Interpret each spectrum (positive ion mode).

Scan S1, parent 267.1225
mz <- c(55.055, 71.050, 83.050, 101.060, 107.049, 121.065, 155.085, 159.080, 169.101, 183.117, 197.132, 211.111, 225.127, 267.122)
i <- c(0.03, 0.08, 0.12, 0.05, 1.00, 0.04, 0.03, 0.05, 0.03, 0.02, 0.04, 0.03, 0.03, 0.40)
ann <- c("C4H7+", "C4H7O+", "C5H7O+", "C5H9O2+", "C7H7O+", "C8H9O+", NA, NA, NA, NA, NA, NA, NA, "C14H19O5+ (precursor)")
Which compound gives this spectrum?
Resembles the [M+H-H2O]+ spectrum of Phomopsolid B (CC=C(C)C(=O)OC1C=CC(=O)OC1C=CC(O)C(C)O, m/z 279.1227); the precursor differs by -C. That gives C14H19O5+. The formula is firmer than the structure. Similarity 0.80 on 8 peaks. Observed at 8.1 min.

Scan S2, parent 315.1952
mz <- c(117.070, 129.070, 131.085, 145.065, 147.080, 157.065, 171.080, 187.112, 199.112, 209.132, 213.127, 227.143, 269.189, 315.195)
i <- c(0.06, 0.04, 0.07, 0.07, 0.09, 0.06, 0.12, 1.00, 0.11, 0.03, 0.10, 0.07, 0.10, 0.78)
ann <- c("C9H9+", "C10H9+", "C10H11+", "C10H9O+", "C10H11O+", "C11H9O+", "C12H11O+", "C13H15O+", "C14H15O+", "C16H17+", "C15H17O+", "C16H19O+", "C19H25O+", "C20H27O3+ (precursor)")
What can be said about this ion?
C20H26O3, seen as [M+H]+. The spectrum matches 1,4a-dimethyl-9-oxo-7-propan-2-yl-3,4,10,10a-tetrahydro-2H-phenanthrene-1-carboxylic acid, CC12CCCC(C)(C(=O)O)C1CC(=O)c1cc(C(C)C)ccc12 (MSI level 2). Observed at 7.9 min.

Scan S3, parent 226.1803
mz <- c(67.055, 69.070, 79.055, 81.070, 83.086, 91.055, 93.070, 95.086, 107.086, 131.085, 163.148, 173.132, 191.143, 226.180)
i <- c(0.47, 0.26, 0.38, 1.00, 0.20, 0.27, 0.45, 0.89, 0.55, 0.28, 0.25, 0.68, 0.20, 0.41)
ann <- c("C5H7+", "C5H9+", "C6H7+", "C6H9+", "C6H11+", "C7H7+", "C7H9+", "C7H11+", "C8H11+", "C10H11+", "C12H19+", "C13H17+", "C13H19O+", "C13H24NO2+ (precursor)")
Best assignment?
Composition C13H24NO2+; not identified further. Observed at 8.2 min.

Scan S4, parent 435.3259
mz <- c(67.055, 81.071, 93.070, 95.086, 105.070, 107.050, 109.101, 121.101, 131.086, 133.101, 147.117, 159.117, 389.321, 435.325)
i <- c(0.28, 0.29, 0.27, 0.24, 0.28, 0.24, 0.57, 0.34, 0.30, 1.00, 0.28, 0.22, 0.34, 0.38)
ann <- c("C5H7+", "C6H9+", "C7H9+", "C7H11+", "C8H9+", "C7H7O+", "C8H13+", "C9H13+", "C10H11+", "C10H13+", "C11H15+", "C12H15+", "C29H41+", "C30H43O2+ (precursor)")
What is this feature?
Composition C30H43O2+; not identified further. Observed at 8.0 min.

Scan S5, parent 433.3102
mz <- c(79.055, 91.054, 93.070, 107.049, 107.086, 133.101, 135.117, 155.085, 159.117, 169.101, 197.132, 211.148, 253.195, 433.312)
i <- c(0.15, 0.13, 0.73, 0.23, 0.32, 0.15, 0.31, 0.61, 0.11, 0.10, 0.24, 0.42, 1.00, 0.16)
ann <- c("C6H7+", "C7H7+", "C7H9+", "C7H7O+", "C8H11+", "C10H13+", "C10H15+", "C12H11+", "C12H15+", "C13H13+", "C15H17+", "C16H19+", "C19H25+", "C30H41O2+ (precursor)")
Annotation?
Composition C30H41O2+; not identified further. Likely class: Prenol lipids. Observed at 8.1 min.

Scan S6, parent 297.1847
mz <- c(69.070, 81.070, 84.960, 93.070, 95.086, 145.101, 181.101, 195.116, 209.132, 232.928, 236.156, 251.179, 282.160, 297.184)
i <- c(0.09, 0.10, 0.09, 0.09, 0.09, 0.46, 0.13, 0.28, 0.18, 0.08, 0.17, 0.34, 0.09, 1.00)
ann <- c("C5H9+", "C6H9+", NA, "C7H9+", "C7H11+", "C11H13+", "C14H13+", "C15H15+", "C16H17+", NA, "C18H20+•", "C19H23+", NA, "C20H25O2+ (precursor)")
Annotation?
Composition C20H25O2+; not identified further. Likely class: Prenol lipids. Observed at 8.0 min.

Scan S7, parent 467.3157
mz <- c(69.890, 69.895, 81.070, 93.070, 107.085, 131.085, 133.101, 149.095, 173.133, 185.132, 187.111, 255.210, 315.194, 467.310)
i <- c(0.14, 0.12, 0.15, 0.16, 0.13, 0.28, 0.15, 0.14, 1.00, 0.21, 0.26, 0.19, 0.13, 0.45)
ann <- c(NA, NA, "C6H9+", "C7H9+", "C8H11+", "C10H11+", "C10H13+", "C10H13O+", "C13H17+", "C14H17+", "C13H15O+", "C19H27+", NA, NA)
Best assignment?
Composition C30H43O4+; not identified further. Observed at 8.2 min.

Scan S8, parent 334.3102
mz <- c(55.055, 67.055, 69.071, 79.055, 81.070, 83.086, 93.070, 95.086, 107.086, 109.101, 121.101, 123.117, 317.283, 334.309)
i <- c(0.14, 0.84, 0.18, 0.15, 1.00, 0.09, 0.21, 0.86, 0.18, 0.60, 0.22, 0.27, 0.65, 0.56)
ann <- c("C4H7+", "C5H7+", "C5H9+", "C6H7+", "C6H9+", "C6H11+", "C7H9+", "C7H11+", "C8H11+", "C8H13+", "C9H13+", "C9H15+", "C22H37O+", "C22H40NO+ (precursor)")
Identity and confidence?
Composition C22H40NO+; not identified further. Observed at 8.3 min.

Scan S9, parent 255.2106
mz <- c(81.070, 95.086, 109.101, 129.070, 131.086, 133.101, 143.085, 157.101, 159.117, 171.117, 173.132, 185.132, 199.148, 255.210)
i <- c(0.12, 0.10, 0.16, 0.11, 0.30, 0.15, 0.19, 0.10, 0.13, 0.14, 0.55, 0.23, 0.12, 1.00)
ann <- c("C6H9+", "C7H11+", "C8H13+", "C10H9+", "C10H11+", "C10H13+", "C11H11+", "C12H13+", "C12H15+", "C13H15+", "C13H17+", "C14H17+", "C15H19+", "C19H27+ (precursor)")
Identity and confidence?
Composition C19H27+; not identified further. Observed at 8.3 min.

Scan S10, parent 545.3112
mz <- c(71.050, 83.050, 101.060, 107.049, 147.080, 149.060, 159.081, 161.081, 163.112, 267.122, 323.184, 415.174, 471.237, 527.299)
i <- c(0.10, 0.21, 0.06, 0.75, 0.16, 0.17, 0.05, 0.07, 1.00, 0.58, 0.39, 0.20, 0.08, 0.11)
ann <- c("C4H7O+", "C5H7O+", "C5H9O2+", "C7H7O+", "C10H11O+", "C9H9O2+", "C11H11O+", "C7H13O4+", "C11H15O+", "C14H19O5+", "C18H27O5+", "C23H27O7+", "C27H35O7+", "C31H43O7+")
Which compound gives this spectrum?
Composition C31H45O8+; not identified further. Likely class: Benzene and substituted derivatives. Observed at 8.0 min.

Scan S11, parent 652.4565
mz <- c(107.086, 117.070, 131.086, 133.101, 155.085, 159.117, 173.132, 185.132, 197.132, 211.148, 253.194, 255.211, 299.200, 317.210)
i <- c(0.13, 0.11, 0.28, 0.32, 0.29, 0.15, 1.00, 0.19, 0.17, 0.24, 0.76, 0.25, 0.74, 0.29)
ann <- c("C8H11+", "C9H9+", "C10H11+", "C10H13+", "C12H11+", "C12H15+", "C13H17+", "C14H17+", "C15H17+", "C16H19+", "C19H25+", "C19H27+", "C20H27O2+", "C20H29O3+")
Best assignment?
C40H62NO6+; most likely C40H58O6 as [M+NH4]+. No structure assigned. Observed at 8.4 min.

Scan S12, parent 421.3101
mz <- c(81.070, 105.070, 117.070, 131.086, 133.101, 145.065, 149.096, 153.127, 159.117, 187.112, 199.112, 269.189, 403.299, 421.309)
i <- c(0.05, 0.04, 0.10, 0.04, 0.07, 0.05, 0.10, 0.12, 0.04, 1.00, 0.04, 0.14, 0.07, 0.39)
ann <- c("C6H9+", NA, "C9H9+", NA, "C10H13+", "C10H9O+", "C10H13O+", "C10H17O+", NA, "C13H15O+", "C14H15O+", NA, "C29H39O+", "C29H41O2+ (precursor)")
Which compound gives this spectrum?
Composition C29H41O2+; not identified further. Likely class: Prenol lipids. Observed at 8.2 min.

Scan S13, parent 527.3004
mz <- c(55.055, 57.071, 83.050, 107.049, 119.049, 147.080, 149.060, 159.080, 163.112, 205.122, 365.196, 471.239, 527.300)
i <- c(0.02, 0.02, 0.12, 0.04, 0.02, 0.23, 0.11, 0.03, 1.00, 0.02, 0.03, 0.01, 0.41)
ann <- c(NA, NA, "C5H7O+", "C7H7O+", NA, "C10H11O+", "C9H9O2+", NA, "C11H15O+", NA, NA, NA, "C31H43O7+ (precursor)")
Annotation?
Composition C31H43O7+; not identified further. Another ion of the same compound would help confirm this. Observed at 8.0 min.

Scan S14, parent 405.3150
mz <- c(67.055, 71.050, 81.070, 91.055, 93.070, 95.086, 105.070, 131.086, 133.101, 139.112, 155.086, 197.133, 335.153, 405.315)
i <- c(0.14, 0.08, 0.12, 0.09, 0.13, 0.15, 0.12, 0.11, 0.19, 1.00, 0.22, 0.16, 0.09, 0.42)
ann <- c("C5H7+", "C4H7O+", "C6H9+", "C7H7+", "C7H9+", "C7H11+", "C8H9+", "C10H11+", "C10H13+", "C9H15O+", "C12H11+", "C15H17+", NA, "C29H41O+ (precursor)")
Which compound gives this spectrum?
Level 4: C29H41O+. Observed at 8.0 min.

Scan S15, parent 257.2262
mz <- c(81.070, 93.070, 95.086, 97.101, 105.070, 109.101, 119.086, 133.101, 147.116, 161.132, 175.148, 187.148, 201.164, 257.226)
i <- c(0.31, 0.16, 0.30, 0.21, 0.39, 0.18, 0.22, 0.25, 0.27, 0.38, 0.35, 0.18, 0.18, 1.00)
ann <- c("C6H9+", "C7H9+", "C7H11+", "C7H13+", "C8H9+", "C8H13+", "C9H11+", "C10H13+", "C11H15+", "C12H17+", "C13H19+", "C14H19+", "C15H21+", "C19H29+ (precursor)")
Identity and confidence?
Composition C19H29+; not identified further. Observed at 8.0 min.
Candidates, with the chance of each: Androstane-3,17-diol, CC12CCC3C(CCC4CC(O)CCC43C)C1CCC2O as [M+H-2H2O]+, p=0.16; CC12CCCC1C1CC=C3CC(O)CCC3(C)C1CC2 as [M+H-H2O]+, p=0.09; CC12CCCC=C1CCC1C2CCC2(C)C(O)CCC12 as [M+H-H2O]+, p=0.09; not listed, p=0.66

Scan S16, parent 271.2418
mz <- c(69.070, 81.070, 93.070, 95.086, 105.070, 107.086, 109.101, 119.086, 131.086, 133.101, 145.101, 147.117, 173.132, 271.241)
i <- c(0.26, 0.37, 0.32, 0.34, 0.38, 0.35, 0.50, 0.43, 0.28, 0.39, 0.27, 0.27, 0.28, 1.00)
ann <- c("C5H9+", "C6H9+", "C7H9+", "C7H11+", "C8H9+", "C8H11+", "C8H13+", "C9H11+", "C10H11+", "C10H13+", "C11H13+", "C11H15+", "C13H17+", "C20H31+ (precursor)")
What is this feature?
Composition C20H31+; not identified further. Observed at 7.9 min.

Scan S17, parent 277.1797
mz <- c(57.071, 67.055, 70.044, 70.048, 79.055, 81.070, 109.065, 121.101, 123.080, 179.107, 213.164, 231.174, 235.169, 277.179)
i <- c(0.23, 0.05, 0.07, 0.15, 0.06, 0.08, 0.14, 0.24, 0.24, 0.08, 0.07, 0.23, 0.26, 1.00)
ann <- c("C4H9+", "C5H7+", NA, NA, "C6H7+", "C6H9+", "C7H9O+", "C9H13+", "C8H11O+", "C11H15O2+", "C16H21+", "C16H23O+", "C15H23O2+", "C17H25O3+ (precursor)")
Identity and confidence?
Composition C17H25O3+; not identified further. Observed at 8.0 min.

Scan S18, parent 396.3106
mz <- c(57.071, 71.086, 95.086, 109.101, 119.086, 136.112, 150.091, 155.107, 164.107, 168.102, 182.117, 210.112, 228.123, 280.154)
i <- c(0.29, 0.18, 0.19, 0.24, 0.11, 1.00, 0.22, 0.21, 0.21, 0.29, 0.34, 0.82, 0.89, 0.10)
ann <- c("C4H9+", "C5H11+", "C7H11+", "C8H13+", "C9H11+", "C9H14N+", "C9H12NO+", "C9H15O2+", "C10H14NO+", "C9H14NO2+", "C10H16NO2+", "C11H16NO3+", "C11H18NO4+", NA)
What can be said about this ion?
Composition C23H42NO4+; not identified further. Likely class: Fatty Acyls. Observed at 8.2 min.

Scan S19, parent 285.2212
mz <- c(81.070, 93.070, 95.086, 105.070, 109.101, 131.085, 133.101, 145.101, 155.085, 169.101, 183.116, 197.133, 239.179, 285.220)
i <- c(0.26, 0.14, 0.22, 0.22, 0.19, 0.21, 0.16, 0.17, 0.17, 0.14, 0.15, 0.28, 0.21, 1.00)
ann <- c("C6H9+", "C7H9+", "C7H11+", "C8H9+", "C8H13+", "C10H11+", "C10H13+", "C11H13+", "C12H11+", "C13H13+", "C14H15+", "C15H17+", "C18H23+", "C20H29O+ (precursor)")
Identity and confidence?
Composition C20H29O+; not identified further. Observed at 8.4 min.

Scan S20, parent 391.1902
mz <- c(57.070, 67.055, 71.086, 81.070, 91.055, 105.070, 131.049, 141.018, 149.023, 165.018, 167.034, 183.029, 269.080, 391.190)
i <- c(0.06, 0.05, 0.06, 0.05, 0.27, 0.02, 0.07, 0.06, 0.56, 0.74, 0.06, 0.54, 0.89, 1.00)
ann <- c("C4H9+", "C5H7+", "C5H11+", "C6H9+", "C7H7+", NA, "C9H7O+", "C6H5O4+", "C8H5O3+", "C8H5O4+", "C8H7O4+", NA, "C16H13O4+", "C25H27O4+ (precursor)")
Which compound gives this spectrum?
Composition C25H27O4+; not identified further. Likely class: Flavonoids. Observed at 8.2 min.

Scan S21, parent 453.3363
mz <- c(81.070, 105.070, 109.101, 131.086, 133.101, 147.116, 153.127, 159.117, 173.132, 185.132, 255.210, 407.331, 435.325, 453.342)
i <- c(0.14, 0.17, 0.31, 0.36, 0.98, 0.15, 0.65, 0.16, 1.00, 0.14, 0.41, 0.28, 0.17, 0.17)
ann <- c("C6H9+", "C8H9+", "C8H13+", "C10H11+", "C10H13+", "C11H15+", "C10H17O+", "C12H15+", "C13H17+", "C14H17+", "C19H27+", "C29H43O+", "C30H43O2+", "C30H45O3+ (precursor)")
What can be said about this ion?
Composition C30H45O3+; not identified further. Observed at 7.9 min.

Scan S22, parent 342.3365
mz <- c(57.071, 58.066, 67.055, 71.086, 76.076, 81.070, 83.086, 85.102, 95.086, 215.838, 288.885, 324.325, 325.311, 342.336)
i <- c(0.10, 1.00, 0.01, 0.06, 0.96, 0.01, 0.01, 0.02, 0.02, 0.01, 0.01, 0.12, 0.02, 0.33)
ann <- c("C4H9+", "C3H8N+", "C5H7+", "C5H11+", "C3H10NO+", "C6H9+", "C6H11+", "C6H13+", "C7H11+", NA, NA, "C21H42NO+", "C21H41O2+", "C21H44NO2+ (precursor)")
Best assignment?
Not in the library, but it fragments like Lauric isopropanolamide (CCCCCCCCCCCC(=O)NCC(C)O) offset by +84.0939 = +C6H12. So [M+H]+ of C21H43NO2. Reads as C6H12 more (longer chain). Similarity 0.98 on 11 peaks. Observed at 8.3 min.

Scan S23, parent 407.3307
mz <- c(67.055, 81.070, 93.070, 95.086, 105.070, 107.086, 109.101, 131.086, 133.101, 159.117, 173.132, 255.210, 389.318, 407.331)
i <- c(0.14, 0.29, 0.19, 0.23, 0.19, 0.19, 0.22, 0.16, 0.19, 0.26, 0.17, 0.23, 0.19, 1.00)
ann <- c("C5H7+", "C6H9+", "C7H9+", "C7H11+", "C8H9+", "C8H11+", "C8H13+", "C10H11+", "C10H13+", "C12H15+", "C13H17+", "C19H27+", NA, "C29H43O+ (precursor)")
Identity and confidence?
Composition C29H43O+; not identified further. Observed at 8.5 min.

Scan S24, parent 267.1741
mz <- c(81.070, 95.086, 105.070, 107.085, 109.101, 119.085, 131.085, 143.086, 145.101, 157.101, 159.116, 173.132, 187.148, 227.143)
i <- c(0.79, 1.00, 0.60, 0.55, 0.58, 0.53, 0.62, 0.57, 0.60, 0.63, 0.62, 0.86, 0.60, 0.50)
ann <- c("C6H9+", "C7H11+", "C8H9+", "C8H11+", "C8H13+", "C9H11+", "C10H11+", "C11H11+", "C11H13+", "C12H13+", "C12H15+", "C13H17+", "C14H19+", "C16H19O+")
Annotation?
Tentative composition C19H23O+. Observed at 8.5 min.

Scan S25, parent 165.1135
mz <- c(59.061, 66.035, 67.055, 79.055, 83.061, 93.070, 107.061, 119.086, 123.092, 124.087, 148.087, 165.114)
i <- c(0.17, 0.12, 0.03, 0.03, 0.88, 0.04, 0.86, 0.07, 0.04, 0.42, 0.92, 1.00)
ann <- c("C2H7N2+", "C4H4N+", NA, NA, "C4H7N2+", NA, "C6H7N2+", NA, NA, "C6H10N3+", "C8H10N3+", "C8H13N4+ (precursor)")
Best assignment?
Composition C8H13N4+; not identified further. Observed at 8.4 min.

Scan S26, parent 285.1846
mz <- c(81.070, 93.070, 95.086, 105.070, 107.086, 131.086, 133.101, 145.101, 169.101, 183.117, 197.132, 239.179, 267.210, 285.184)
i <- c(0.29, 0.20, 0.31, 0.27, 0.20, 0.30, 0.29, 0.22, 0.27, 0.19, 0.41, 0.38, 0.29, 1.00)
ann <- c("C6H9+", "C7H9+", "C7H11+", "C8H9+", "C8H11+", "C10H11+", "C10H13+", "C11H13+", "C13H13+", "C14H15+", "C15H17+", "C18H23+", NA, "C19H25O2+ (precursor)")
What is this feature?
Composition C19H25O2+; not identified further. Observed at 8.3 min.

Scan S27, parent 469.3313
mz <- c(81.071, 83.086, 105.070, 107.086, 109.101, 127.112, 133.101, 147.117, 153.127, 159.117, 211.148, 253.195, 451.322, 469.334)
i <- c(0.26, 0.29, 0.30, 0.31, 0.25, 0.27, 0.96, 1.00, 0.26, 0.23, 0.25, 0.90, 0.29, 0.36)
ann <- c("C6H9+", "C6H11+", "C8H9+", "C8H11+", "C8H13+", "C8H15O+", "C10H13+", "C11H15+", "C10H17O+", "C12H15+", "C16H19+", "C19H25+", "C30H43O3+", "C30H45O4+ (precursor)")
Best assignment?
Composition C30H45O4+; not identified further. Observed at 7.9 min.

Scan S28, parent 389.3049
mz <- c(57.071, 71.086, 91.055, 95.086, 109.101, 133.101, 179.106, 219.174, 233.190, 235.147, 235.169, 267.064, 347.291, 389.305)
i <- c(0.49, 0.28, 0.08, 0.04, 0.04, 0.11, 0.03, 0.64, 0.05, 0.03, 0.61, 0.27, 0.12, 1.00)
ann <- c("C4H9+", "C5H11+", "C7H7+", "C7H11+", "C8H13+", "C10H13+", NA, "C15H23O+", "C16H25O+", NA, "C15H23O2+", NA, NA, "C25H41O3+ (precursor)")
Identity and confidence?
Composition C25H41O3+; not identified further. Observed at 8.4 min.

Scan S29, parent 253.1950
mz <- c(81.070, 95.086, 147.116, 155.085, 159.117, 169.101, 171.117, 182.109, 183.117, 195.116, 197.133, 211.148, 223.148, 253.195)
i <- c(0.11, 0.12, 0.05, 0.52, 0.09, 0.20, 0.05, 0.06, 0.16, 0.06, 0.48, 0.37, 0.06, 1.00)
ann <- c("C6H9+", "C7H11+", "C11H15+", "C12H11+", "C12H15+", "C13H13+", "C13H15+", "C14H14+•", "C14H15+", "C15H15+", "C15H17+", "C16H19+", "C17H19+", "C19H25+ (precursor)")
What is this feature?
Composition C19H25+; not identified further. May be an in-source fragment of S27. Observed at 7.9 min.

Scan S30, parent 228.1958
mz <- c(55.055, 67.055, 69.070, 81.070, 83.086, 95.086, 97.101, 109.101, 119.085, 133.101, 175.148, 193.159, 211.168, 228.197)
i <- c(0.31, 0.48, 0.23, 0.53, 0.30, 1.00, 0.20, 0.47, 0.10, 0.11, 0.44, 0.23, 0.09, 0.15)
ann <- c("C4H7+", "C5H7+", "C5H9+", "C6H9+", "C6H11+", "C7H11+", "C7H13+", "C8H13+", "C9H11+", "C10H13+", "C13H19+", "C13H21O+", NA, "C13H26NO2+ (precursor)")
What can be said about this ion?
Composition C13H26NO2+; not identified further. Observed at 8.4 min.

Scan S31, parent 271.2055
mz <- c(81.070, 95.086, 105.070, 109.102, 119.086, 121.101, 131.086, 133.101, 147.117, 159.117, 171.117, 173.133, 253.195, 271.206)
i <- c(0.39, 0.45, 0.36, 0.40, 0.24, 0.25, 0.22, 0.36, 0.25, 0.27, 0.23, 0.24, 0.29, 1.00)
ann <- c("C6H9+", "C7H11+", "C8H9+", "C8H13+", "C9H11+", "C9H13+", "C10H11+", "C10H13+", "C11H15+", "C12H15+", "C13H15+", "C13H17+", "C19H25+", "C19H27O+ (precursor)")
Best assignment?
Composition C19H27O+; not identified further. Observed at 8.0 min.

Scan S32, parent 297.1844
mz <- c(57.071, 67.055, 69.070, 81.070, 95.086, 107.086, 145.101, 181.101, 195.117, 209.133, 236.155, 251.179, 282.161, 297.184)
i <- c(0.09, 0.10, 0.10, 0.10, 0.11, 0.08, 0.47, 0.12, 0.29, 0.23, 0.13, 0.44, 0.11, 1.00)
ann <- c("C4H9+", "C5H7+", "C5H9+", "C6H9+", "C7H11+", "C8H11+", "C11H13+", "C14H13+", "C15H15+", "C16H17+", "C18H20+•", "C19H23+", "C19H22O2+•", "C20H25O2+ (precursor)")
Which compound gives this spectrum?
Composition C20H25O2+; not identified further. Likely class: Prenol lipids. Observed at 8.4 min.

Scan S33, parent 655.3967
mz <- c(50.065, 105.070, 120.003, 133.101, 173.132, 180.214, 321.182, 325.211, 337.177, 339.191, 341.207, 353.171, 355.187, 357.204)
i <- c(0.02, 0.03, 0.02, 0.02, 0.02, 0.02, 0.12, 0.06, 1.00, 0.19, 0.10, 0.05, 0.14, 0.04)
ann <- c(NA, NA, NA, NA, NA, NA, "C20H26NaO2+", NA, "C20H26NaO3+", NA, NA, NA, "C20H28NaO4+", "C20H30NaO4+")
Identity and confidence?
C40H56NaO6+; most likely C40H56O6 as [M+Na]+. No structure assigned. Observed at 7.9 min.
Candidates for C40H56O6 [M+Na]+, with the chance of each: Persianone, CC1=C(CCc2ccoc2)C2(C)CCCC(C)(C)C2C(=O)C1OC1C(=O)C2C(C)(C)CCCC2(C)C(O)(CCc2ccoc2)C1C, p=0.14; CC(C)c1cc2c(c3c1OC1C4=C(CC5(O)CCCC(C)(C)C5CC4)C(=O)C(=O)C1(C(C)C)O3)CC1(O)CCCC(C)(C)C1CC2, p=0.13; CC(C)c1cc2c(c3c1OC1(C(C)C)C(=O)C(=O)C4=C(CCC5C(C)(C)CCCC5(O)C4)C1O3)CC1(O)CCCC(C)(C)C1CC2, p=0.06; C=C1CCC2C(C)(C)C=CCC2(C)C1CC=C1C(=O)OC(OC(=O)CC(C=O)=CCC2C(=C)CCC3C(C)(C)CCCC23C)C1O (in silico), p=0.03; not listed, p=0.64

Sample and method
Acquired on: Q Exactive Plus
Extract: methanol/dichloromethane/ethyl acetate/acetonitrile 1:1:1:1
Setting: city: Norman
Method: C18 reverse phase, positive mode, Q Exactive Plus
State: OK
Material: backyard soil
Data set: Universtiy of Oklahoma USA soils 2019
